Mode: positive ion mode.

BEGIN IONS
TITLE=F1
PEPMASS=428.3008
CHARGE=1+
85.1014 4 C6H13+
87.0442 13 C4H7O2+
103.0391 5 C4H7O3+
135.0806 5 C9H11O+
149.0965 4 C10H13O+
221.1173 8 C13H17O3+
285.1335 5 C14H21O6+
311.2947 100 C20H39O2+
333.2427 11 C21H33O3+ (C2H9NO3 lost)
END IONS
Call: Composition C23H42NO6+; not identified further. RT = 10.6 min

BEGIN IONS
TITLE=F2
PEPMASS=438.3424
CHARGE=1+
87.0442 4 C4H7O2+
89.0599 12 C4H9O2+
103.0391 14 C4H7O3+
121.0861 5 C5H13O3+
131.0704 6 C6H11O3+
133.0860 13 C6H13O3+
207.1230 9 C9H19O5+
227.2008 100 C14H27O2+
235.1178 5 C10H19O6+
253.1285 14 C10H21O7+
END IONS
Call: C22H48NO7+; most likely C22H44O7 as [M+NH4]+. No structure assigned. RT = 10.5 min

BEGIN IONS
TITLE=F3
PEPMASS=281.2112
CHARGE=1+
81.0702 58 C6H9+
83.0494 42 C5H7O+
93.0700 47 C7H9+
95.0857 53 C7H11+
105.0700 42 C8H9+
107.0857 44 C8H11+
109.1015 31 C8H13+
119.0858 61 C9H11+
121.1013 42 C9H13+
133.1013 50 C10H13+
147.0805 30 C10H11O+
147.1169 40 C11H15+
161.0962 40
189.1639 61 C14H21+ (C3H8O3 lost)
221.1901 26 C15H25O+ (C2H4O2 lost)
231.1745 41 C16H23O+ (CH6O2 lost)
249.1852 100 C16H25O2+ (CH4O lost)
281.2127 36 C17H29O3+ (precursor)
END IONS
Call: Composition C17H29O3+; not identified further. RT = 10.7 min

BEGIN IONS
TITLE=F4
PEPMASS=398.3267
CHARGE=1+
81.0701 25 C6H9+
89.0599 59
93.0699 28 C7H9+
95.0857 26 C7H11+
107.0856 24 C8H11+
109.1013 39 C8H13+
121.0649 100 C8H9O+
122.0682 39
133.0860 30
162.0764 23 C6H12NO4+
165.0915 71 C10H13O2+
166.0947 26
227.1278 47 C12H19O4+
271.1538 25
272.1568 35
289.1804 21
321.2065 63
398.3290 42 C23H44NO4+ (precursor)
END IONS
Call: Composition C23H44NO4+; not identified further. RT = 10.6 min

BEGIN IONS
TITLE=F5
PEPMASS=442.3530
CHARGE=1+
81.0701 10 C6H9+
85.1015 10 C6H13+
89.0599 29
93.0700 12 C7H9+
95.0857 13 C7H11+
99.0442 19 C5H7O2+
107.0856 11 C8H11+
109.1013 11 C8H13+
119.0857 10 C9H11+
121.0649 30 C8H9O+
121.1013 12 C9H13+
133.0863 15
165.0913 25 C10H13O2+
271.1541 100 C14H23O5+
309.2794 30 C20H37O2+
311.2945 11 C20H39O2+
397.2962 19 C23H41O5+ (C2H7N lost)
442.3497 41 C25H48NO5+ (precursor)
END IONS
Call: Composition C25H48NO5+; not identified further. RT = 10.6 min

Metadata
Source given for the study: Ocean Environmental Samples
MS platform: Q Exactive
Method: Q Exactive
Project: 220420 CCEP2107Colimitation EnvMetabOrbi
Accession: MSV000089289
